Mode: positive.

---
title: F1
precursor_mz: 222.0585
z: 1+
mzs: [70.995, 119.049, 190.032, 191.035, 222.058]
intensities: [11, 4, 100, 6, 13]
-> Ion formula C11H12NO2S+; adduct and structure open. (p = 1.00). Retention time: 4.1 min.
Annotated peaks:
70.995 C3H3S+
119.049 C8H7O+
190.032 C10H8NOS+ (CH4O lost)
222.058 C11H12NO2S+ (precursor)

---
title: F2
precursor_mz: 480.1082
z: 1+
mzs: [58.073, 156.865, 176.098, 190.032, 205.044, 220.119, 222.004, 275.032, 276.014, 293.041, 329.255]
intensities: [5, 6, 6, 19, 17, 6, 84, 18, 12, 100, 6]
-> Ion C21H26N3O4S3+, likely [M+H]+ of C21H25N3O4S3; structure open. Class: Carboxylic acids and derivatives. (p = 0.95). Retention time: 4.6 min.
Annotated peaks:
190.032 C10H8NOS+
205.044 C10H9N2OS+
222.004 C10H8NOS2+
275.032 C13H11N2OS2+
276.014 C5H14N3O4S3+
293.041 C13H13N2O2S2+

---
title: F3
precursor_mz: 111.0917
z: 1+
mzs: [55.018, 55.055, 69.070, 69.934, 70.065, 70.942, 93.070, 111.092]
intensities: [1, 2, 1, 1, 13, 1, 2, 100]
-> Ion formula C6H11N2+; adduct and structure open. (p = 1.00). Retention time: 4.1 min.
Annotated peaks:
55.055 C4H7+ (C2H4N2 lost)
69.070 C5H9+ (CH2N2 lost)
70.065 C4H8N+ (C2H3N lost)
111.092 C6H11N2+ (precursor)

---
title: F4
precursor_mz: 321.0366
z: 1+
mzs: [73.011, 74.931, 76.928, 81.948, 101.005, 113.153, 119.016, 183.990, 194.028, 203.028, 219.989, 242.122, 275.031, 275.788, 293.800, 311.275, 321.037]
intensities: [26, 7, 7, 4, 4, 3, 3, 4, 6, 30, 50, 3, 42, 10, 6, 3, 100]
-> Ion C14H13N2O3S2+, likely [M+H]+ of C14H12N2O3S2; structure open. Class: Carboxylic acids and derivatives. (p = 0.96). Retention time: 4.8 min.
Annotated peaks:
73.011 C3H5S+
101.005 C4H5OS+
119.016 C4H7O2S+
194.028 C9H8NO2S+
203.028 C10H7N2OS+
219.989 C10H6NOS2+
275.031 C13H11N2OS2+ (CH2O2 lost)
321.037 C14H13N2O3S2+ (precursor)
Structure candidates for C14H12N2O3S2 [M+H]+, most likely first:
CC1(C(=O)O)CSC(c2csc(-c3ccccc3O)n2)=N1 (in silico) (15%)
other (85%)

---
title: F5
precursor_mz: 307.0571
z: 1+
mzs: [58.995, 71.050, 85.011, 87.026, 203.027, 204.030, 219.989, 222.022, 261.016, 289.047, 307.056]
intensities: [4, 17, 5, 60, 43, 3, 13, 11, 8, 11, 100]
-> Ion C14H15N2O2S2+, likely [M+H]+ of C14H14N2O2S2; structure open. (p = 0.90). Retention time: 4.6 min.
Annotated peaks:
58.995 C2H3S+
71.050 C4H7O+
85.011 C4H5S+
87.026 C4H7S+
203.027 C10H7N2OS+
219.989 C10H6NOS2+ (C4H9NO lost)
261.016 C12H9N2OS2+ (C2H6O lost)
289.047 C14H13N2OS2+ (H2O lost)
307.056 C14H15N2O2S2+ (precursor)

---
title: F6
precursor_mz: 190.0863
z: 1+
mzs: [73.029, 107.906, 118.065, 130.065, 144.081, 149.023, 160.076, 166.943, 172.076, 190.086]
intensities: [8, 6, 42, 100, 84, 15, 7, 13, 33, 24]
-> Ion C11H12NO2+, likely [M+H]+ of C11H11NO2; structure open. (p = 0.89). Retention time: 4.8 min.
Annotated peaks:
73.029 C3H5O2+
118.065 C8H8N+ (C3H4O2 lost)
130.065 C9H8N+ (C2H4O2 lost)
144.081 C10H10N+ (CH2O2 lost)
160.076 C10H10NO+ (CH2O lost)
172.076 C11H10NO+ (H2O lost)
190.086 C11H12NO2+ (precursor)
Structure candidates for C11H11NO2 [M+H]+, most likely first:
2-hydroxy-3-(1H-indol-3-yl)propanal, O=CC(O)Cc1c[nH]c2ccccc12 (13%)
2-hydroxy-3-(1H-indol-2-yl)propanal, O=CC(O)Cc1cc2ccccc2[nH]1 (5%)
other (82%)

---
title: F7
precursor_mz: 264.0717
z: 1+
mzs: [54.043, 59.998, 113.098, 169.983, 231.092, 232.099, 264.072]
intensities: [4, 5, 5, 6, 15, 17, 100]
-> No annotation. Retention time: 4.0 min.

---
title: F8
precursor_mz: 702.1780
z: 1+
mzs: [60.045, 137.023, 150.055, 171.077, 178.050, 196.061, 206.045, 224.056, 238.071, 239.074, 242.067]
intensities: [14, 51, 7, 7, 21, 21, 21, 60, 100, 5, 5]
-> Ion formula C31H32N3O16+; adduct and structure open. (p = 0.97). Retention time: 4.0 min.
Annotated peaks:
60.045 C2H6NO+
137.023 C7H5O3+
150.055 C8H8NO2+
171.077 C7H11N2O3+
178.050 C9H8NO3+
196.061 C9H10NO4+
206.045 C10H8NO4+
224.056 C10H10NO5+
238.071 C11H12NO5+
242.067 C10H12NO6+

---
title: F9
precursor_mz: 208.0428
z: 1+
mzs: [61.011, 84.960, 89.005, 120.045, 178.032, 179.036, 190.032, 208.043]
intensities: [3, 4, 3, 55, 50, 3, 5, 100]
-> Ion formula C10H10NO2S+; adduct and structure open. (p = 1.00). Retention time: 3.9 min.
Annotated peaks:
61.011 C2H5S+
89.005 C3H5OS+
120.045 C7H6NO+ (C3H4OS lost)
178.032 C9H8NOS+ (CH2O lost)
190.032 C10H8NOS+ (H2O lost)
208.043 C10H10NO2S+ (precursor)

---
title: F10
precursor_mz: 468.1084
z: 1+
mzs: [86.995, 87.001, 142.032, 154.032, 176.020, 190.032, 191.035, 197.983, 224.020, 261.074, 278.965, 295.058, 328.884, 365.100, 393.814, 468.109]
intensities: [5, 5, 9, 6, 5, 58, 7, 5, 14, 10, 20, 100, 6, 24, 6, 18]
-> Ion C20H26N3O4S3+, likely [M+H]+ of C20H25N3O4S3; structure open. (p = 0.91). Retention time: 4.1 min.
Annotated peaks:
87.001 C2H3N2S+
142.032 C6H8NOS+
154.032 C7H8NOS+
176.020 C6H10NOS2+
190.032 C10H8NOS+
224.020 C10H10NOS2+
295.058 C13H15N2O2S2+
365.100 C17H21N2O3S2+
468.109 C20H26N3O4S3+ (precursor)
Structure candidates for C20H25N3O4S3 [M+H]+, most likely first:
CC(C)(C1=NC(C(=O)O)CS1)C(O)C1CSC(C2CSC(c3ccccc3O)=N2)N1 (in silico) (13%)
CC(C1=NC(C)(C(=O)O)CS1)C(O)C1CSC(C2CSC(c3ccccc3O)=N2)N1 (in silico) (6%)
COC(=O)C1(C)CSC(CC(O)C2CSC(C3CSC(c4ccccc4O)=N3)N2)=N1 (in silico) (4%)
other (77%)

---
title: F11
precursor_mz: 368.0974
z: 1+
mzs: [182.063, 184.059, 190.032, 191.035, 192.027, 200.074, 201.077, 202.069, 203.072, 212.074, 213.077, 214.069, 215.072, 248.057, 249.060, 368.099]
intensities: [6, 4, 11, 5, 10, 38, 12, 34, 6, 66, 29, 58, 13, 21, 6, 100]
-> No annotation. Retention time: 5.0 min.

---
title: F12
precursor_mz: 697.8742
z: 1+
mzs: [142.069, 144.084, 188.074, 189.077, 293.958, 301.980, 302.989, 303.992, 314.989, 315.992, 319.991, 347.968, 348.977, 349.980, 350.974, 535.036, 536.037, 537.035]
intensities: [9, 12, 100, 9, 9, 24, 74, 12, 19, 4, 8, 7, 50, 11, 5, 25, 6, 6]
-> Unassigned. Retention time: 4.7 min.

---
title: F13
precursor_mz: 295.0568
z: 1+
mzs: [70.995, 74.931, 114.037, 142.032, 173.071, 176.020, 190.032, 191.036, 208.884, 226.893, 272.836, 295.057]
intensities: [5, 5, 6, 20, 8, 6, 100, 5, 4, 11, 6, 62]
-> Ion C13H15N2O2S2+, likely [M+H]+ of C13H14N2O2S2; structure open. (p = 0.91). Retention time: 4.9 min.
Annotated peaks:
70.995 C3H3S+
114.037 C5H8NS+
142.032 C6H8NOS+
173.071 C10H9N2O+
176.020 C6H10NOS2+
190.032 C10H8NOS+
295.057 C13H15N2O2S2+ (precursor)
Structure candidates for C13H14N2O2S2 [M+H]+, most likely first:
O=CC1CSC(C2CSC(c3ccccc3O)=N2)N1 (in silico) (20%)
other (80%)

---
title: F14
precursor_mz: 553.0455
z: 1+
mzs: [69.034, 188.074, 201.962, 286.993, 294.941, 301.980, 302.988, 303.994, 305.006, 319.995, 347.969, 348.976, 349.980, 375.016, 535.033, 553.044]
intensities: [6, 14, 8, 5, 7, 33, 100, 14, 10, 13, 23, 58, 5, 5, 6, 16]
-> Level 4: C16H12ClF3N8O9 | [M+H]+. Retention time: 4.7 min.
Annotated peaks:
69.034 C4H5O+
535.033 C16H11ClF3N8O8+ (H2O lost)
553.044 C16H13ClF3N8O9+ (precursor)

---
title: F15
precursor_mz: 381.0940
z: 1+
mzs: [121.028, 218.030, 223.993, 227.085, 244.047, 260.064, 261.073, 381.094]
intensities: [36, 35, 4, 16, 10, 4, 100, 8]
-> Unassigned. Retention time: 4.0 min.

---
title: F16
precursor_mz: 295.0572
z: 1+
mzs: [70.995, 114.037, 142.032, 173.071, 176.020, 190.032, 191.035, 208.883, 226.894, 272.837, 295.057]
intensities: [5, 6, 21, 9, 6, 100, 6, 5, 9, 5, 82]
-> Ion C13H15N2O2S2+, likely [M+H]+ of C13H14N2O2S2; structure open. (p = 0.93). Retention time: 4.2 min.
Annotated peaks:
70.995 C3H3S+
114.037 C5H8NS+
142.032 C6H8NOS+
173.071 C10H9N2O+
176.020 C6H10NOS2+
190.032 C10H8NOS+
295.057 C13H15N2O2S2+ (precursor)
Structure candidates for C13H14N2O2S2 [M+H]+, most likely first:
O=CC1CSC(C2CSC(c3ccccc3O)=N2)N1 (in silico) (20%)
other (80%)

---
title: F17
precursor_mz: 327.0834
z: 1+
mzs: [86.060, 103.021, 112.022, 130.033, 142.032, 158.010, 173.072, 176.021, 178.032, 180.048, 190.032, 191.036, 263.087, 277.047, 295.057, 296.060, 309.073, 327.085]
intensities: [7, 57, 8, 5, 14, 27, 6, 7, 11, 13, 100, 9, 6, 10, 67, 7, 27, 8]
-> Ion C14H19N2O3S2+, likely [M+H]+ of C14H18N2O3S2; structure open. (p = 0.97). Retention time: 4.1 min.
Annotated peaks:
86.060 C4H8NO+
103.021 C4H7OS+
112.022 C5H6NS+
130.033 C5H8NOS+
142.032 C6H8NOS+
158.010 C6H8NS2+
173.072 C10H9N2O+
176.021 C6H10NOS2+
178.032 C9H8NOS+
180.048 C9H10NOS+
190.032 C10H8NOS+
277.047 C13H13N2OS2+ (CH6O2 lost)
295.057 C13H15N2O2S2+ (CH4O lost)
309.073 C14H17N2O2S2+ (H2O lost)
327.085 C14H19N2O3S2+ (precursor)
Structure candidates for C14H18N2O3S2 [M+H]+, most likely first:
COC(O)C1CSC(C2CSC(c3ccccc3O)=N2)N1 (in silico) (20%)
other (80%)

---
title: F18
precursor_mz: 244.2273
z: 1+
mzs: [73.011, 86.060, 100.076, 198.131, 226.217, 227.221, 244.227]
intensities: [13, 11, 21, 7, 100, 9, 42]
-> Ion C14H30NO2+, likely [M+H]+ of C14H29NO2; structure open. (p = 0.93). Retention time: 4.4 min.
Annotated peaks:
86.060 C4H8NO+
100.076 C5H10NO+
226.217 C14H28NO+ (H2O lost)
244.227 C14H30NO2+ (precursor)

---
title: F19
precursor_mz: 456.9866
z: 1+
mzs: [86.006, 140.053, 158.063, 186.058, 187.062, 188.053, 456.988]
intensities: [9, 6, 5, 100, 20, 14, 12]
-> No annotation. Retention time: 5.0 min.

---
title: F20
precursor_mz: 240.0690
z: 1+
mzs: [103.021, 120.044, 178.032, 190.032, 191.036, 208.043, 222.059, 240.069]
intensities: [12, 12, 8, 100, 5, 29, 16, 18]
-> Ion C11H14NO3S+, likely [M+H]+ of C11H13NO3S; structure open. (p = 0.97). Retention time: 4.1 min.
Annotated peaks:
103.021 C4H7OS+
120.044 C7H6NO+
178.032 C9H8NOS+ (C2H6O2 lost)
190.032 C10H8NOS+ (CH6O2 lost)
208.043 C10H10NO2S+ (CH4O lost)
222.059 C11H12NO2S+ (H2O lost)
240.069 C11H14NO3S+ (precursor)
Structure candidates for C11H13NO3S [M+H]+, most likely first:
COC(O)C1CSC(c2ccccc2O)=N1 (in silico) (9%)
COCC1(O)CSC(c2ccccc2O)=N1 (in silico) (4%)
COC1(CO)CSC(c2ccccc2O)=N1 (in silico) (3%)
COC1SC(c2ccccc2O)=NC1CO (in silico) (3%)
other (81%)

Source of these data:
Acquired on: Q Exactive
Study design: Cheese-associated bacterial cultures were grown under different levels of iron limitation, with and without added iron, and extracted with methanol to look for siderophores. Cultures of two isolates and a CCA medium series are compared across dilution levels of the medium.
Run details: run type: standard; treatment: iron added
Title: Cheese culture extracts 20190516
